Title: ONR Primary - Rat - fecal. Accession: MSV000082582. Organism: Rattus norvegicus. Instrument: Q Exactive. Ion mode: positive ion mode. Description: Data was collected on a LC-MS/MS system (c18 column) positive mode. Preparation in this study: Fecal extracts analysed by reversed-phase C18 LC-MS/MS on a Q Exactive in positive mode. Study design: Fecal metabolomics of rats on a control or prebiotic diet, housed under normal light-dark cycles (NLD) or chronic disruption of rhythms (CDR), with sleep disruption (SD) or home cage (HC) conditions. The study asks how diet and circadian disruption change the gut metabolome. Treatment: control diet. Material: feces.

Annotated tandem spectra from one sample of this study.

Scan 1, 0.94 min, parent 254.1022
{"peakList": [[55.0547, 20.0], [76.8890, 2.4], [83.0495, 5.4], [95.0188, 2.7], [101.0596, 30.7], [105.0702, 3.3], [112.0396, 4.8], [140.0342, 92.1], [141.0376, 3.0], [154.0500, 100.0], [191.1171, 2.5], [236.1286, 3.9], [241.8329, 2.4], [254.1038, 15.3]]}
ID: Best ion formula, uncertain: C12H16NO5+.
Annotated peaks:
- 254.1038 precursor
- 154.0500 C7H8NO3+
- 140.0342 C6H6NO3+
- 112.0396 C5H6NO2+
- 101.0596 C5H9O2+
- 83.0495 C5H7O+
- 55.0547 C4H7+

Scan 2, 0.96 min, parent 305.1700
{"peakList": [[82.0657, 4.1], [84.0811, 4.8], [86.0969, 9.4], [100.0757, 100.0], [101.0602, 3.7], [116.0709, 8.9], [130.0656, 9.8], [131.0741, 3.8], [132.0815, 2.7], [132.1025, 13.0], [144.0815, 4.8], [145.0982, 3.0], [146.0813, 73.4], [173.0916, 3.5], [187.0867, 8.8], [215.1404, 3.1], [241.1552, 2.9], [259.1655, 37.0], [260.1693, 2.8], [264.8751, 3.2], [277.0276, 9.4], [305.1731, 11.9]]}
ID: Likely formula C13H24N2O6 ([M+H]+, ion C13H25N2O6+). Likely class: Carboxylic acids and derivatives.
Annotated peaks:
- 305.1731 precursor
- 259.1655 C12H23N2O4+ loss of CH2O2
- 187.0867 C11H11N2O+
- 146.0813 C6H12NO3+
- 144.0815 C10H10N+
- 132.1025 C6H14NO2+
- 130.0656 C9H8N+
- 116.0709 C5H10NO2+
- 100.0757 C5H10NO+
- 86.0969 C5H12N+
- 84.0811 C5H10N+
- 82.0657 C5H8N+
Possible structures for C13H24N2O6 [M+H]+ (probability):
- CCC(C)C(NC(=O)C(NC(C)C(=O)O)C(C)O)C(=O)O (in silico) 5%
- CCC(C)C(NC(=O)C(C)NC(C(=O)O)C(C)O)C(=O)O (in silico) 5%
- none of these 90%

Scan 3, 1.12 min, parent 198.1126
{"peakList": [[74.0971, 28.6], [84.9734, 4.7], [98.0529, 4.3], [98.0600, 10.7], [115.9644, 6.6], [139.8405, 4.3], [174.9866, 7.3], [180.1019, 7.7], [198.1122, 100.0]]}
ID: Composition C10H16NO3+; not identified further.
Annotated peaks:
- 198.1122 precursor
- 180.1019 C10H14NO2+ loss of H2O
- 98.0600 C5H8NO+
- 74.0971 C4H12N+
